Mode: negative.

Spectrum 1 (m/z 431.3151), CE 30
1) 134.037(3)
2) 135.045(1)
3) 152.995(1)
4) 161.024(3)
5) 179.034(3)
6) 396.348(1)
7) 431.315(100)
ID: Likely formula C27H44O4 ([M-H]-, ion C27H43O4-). Estimated probability 0.98. RT 347 s.
Peak assignments: 134.037: C8H6O2-•; 135.045: C8H7O2-; 161.024: C9H5O3-; 179.034: C9H7O4-; 431.315: precursor
Candidates for C27H44O4 [M-H]-, with the chance of each: octadecyl (E)-3-(3,4-dihydroxyphenyl)prop-2-enoate, CCCCCCCCCCCCCCCCCCOC(=O)C=Cc1ccc(O)c(O)c1, p=48%; 6-methylheptadecyl 3-(3,4-dihydroxyphenyl)prop-2-enoate, CCCCCCCCCCCC(C)CCCCCOC(=O)C=Cc1ccc(O)c(O)c1, p=8%; other, p=44%

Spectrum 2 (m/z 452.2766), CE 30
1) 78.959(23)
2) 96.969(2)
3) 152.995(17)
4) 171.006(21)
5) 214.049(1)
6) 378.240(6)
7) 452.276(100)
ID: Composition C21H43NO7P-; not identified further. Estimated probability 1.00. RT 347 s.
Peak assignments: 78.959: O3P-; 96.969: H2O4P-; 152.995: C3H6O5P-; 171.006: C3H8O6P-; 378.240: C18H37NO5P-; 452.276: precursor

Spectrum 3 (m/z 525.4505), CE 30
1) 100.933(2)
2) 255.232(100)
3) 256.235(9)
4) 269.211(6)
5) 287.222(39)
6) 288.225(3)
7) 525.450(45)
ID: Likely formula C32H62O5 ([M-H]-, ion C32H61O5-). Estimated probability 0.96. RT 349 s.
Peak assignments: 255.232: C16H31O2-; 269.211: C16H29O3-; 287.222: C16H31O4-; 525.450: precursor

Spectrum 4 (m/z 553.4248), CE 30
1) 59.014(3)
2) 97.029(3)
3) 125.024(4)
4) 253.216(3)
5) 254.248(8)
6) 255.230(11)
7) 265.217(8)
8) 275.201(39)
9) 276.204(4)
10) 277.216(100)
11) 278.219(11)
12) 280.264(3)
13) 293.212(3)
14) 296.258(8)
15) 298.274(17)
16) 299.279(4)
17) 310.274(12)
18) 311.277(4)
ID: Composition C36H57O4-; not identified further. Class: Fatty Acyls. Estimated probability 0.92. RT 354 s.
Peak assignments: 265.217: C17H29O2-; 275.201: C18H27O2-; 277.216: C18H29O2-

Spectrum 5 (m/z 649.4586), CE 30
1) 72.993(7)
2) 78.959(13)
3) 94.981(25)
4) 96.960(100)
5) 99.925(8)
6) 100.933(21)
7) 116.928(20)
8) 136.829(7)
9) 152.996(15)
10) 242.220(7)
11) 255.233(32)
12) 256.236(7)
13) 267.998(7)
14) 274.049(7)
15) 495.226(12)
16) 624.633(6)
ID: Not annotated. RT 348 s.

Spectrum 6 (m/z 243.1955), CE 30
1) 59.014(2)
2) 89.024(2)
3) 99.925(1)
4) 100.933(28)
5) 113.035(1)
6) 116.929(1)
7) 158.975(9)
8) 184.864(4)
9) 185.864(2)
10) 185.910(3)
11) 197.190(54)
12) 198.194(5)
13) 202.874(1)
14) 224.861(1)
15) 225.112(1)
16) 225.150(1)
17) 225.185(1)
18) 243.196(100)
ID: Composition C14H27O3-; not identified further. Class: Fatty Acyls. Estimated probability 1.00. RT 354 s.
Peak assignments: 197.190: C13H25O-; 243.196: precursor

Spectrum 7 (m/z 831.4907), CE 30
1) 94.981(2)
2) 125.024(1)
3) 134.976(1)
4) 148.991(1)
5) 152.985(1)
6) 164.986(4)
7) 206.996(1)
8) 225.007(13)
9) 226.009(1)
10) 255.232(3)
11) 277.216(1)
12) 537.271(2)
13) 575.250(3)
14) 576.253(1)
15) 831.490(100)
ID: No confident match or formula. RT 350 s.

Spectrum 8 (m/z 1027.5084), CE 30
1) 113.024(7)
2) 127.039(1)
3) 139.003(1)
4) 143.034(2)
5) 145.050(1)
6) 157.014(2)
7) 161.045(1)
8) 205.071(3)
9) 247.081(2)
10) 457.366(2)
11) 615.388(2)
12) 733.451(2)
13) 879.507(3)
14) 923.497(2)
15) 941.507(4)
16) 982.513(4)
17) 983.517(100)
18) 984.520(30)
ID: Composition C51H79O21-; not identified further. Estimated probability 0.99. RT 354 s.
Peak assignments: 113.024: C5H5O3-; 941.507: C48H77O18-; 983.517: C50H79O19-

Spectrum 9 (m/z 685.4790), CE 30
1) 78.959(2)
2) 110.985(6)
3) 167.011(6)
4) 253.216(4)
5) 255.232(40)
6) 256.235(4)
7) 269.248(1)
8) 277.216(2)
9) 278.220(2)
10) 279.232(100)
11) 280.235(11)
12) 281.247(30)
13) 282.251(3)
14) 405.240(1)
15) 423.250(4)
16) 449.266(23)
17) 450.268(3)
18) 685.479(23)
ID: Likely formula C38H71O8P ([M-H]-, ion C38H70O8P-). Class: Glycerophospholipids. Estimated probability 0.99. RT 348 s.
Peak assignments: 110.985: CH4O4P-; 167.011: C4H8O5P-; 255.232: C16H31O2-; 279.232: C18H31O2-; 281.247: C18H33O2-; 423.250: C20H40O7P-; 449.266: C22H42O7P-; 685.479: precursor
Candidates for C38H71O8P [M-H]-, with the chance of each: CCCCCC=CCC=CCCCCCCCC(=O)OCC(COP(=O)(O)OC)OC(=O)CCCCCCCCCCCCCCC (in silico), p=13%; CCCCCCC=CCCCCCCCC(=O)OCC(COP(=O)(O)OC)OC(=O)CCCCCCCC=CCCCCCCCC, p=11%; CCCCCCCC=CCCCCCCCC(=O)OCC(COP(=O)(O)OC)OC(=O)CCCCCCCC=CCCCCCCC, p=4%; other, p=72%

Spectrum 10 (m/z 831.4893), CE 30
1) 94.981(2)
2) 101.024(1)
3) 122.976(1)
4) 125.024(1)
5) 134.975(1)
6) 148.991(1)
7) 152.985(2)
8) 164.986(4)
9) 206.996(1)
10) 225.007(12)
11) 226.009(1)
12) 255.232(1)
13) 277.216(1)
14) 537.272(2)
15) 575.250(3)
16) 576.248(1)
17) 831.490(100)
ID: No annotation. RT 344 s.

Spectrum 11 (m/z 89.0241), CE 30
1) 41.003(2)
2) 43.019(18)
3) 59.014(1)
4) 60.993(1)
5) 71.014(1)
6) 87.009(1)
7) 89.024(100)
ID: Composition C3H5O3-; not identified further. Estimated probability 1.00. RT 355 s.
Peak assignments: 41.003: C2HO-; 43.019: C2H3O-; 59.014: C2H3O2-; 60.993: CHO3-; 71.014: C3H3O2-; 89.024: precursor

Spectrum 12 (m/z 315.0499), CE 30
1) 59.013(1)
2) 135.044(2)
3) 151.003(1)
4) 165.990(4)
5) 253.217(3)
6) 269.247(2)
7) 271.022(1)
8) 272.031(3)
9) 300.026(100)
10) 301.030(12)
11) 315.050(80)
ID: Composition C16H11O7-; not identified further. Class: Flavonoids. Estimated probability 1.00. RT 356 s.
Peak assignments: 300.026: C15H8O7-•; 315.050: precursor

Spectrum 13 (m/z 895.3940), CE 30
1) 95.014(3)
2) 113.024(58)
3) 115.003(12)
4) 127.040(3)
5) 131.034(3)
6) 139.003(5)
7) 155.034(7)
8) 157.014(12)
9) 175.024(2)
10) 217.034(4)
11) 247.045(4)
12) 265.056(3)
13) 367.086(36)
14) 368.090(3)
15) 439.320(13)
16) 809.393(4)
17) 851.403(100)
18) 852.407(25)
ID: Likely formula C44H64O19 ([M-H]-, ion C44H63O19-). Estimated probability 0.94. RT 356 s.
Peak assignments: 113.024: C5H5O3-; 115.003: C4H3O4-; 155.034: C7H7O4-; 157.014: C6H5O5-; 247.045: C9H11O8-; 367.086: C13H19O12-; 439.320: C29H43O3-; 851.403: C43H63O17-

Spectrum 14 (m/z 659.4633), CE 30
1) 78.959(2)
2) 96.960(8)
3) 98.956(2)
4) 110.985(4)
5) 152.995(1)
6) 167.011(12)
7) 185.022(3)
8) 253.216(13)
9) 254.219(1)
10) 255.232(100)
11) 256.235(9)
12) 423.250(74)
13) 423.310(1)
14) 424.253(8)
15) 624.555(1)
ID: Composition C36H68O8P-; not identified further. Class: Glycerophospholipids. Estimated probability 0.99. RT 348 s.
Peak assignments: 167.011: C4H8O5P-; 253.216: C16H29O2-; 255.232: C16H31O2-; 423.250: C20H40O7P-

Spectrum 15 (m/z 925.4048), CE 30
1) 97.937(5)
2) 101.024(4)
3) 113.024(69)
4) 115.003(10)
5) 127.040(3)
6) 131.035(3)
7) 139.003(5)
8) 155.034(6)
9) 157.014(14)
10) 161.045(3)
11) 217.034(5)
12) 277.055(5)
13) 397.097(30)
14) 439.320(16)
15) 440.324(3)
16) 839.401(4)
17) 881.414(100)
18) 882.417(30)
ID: Composition C45H65O20-; not identified further. Estimated probability 0.95. RT 352 s.
Peak assignments: 101.024: C4H5O3-; 113.024: C5H5O3-; 115.003: C4H3O4-; 155.034: C7H7O4-; 157.014: C6H5O5-; 217.034: C8H9O7-; 277.055: C10H13O9-; 397.097: C14H21O13-; 439.320: C29H43O3-; 881.414: C44H65O18-

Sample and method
Organism or sample type: Medicago sativa (alfalfa silage)
MS platform: Thermo Orbitrap Exploris 120
This injection: treatment: no inoculation (water spray control); method: negative mode; material: alfalfa silage; chromatography: Reversed phase; Phenomenex Kinetex HILIC (50 x 2.1 mm, 2.6 μm); factor: No inoculation; sample source: CK Silage
Title: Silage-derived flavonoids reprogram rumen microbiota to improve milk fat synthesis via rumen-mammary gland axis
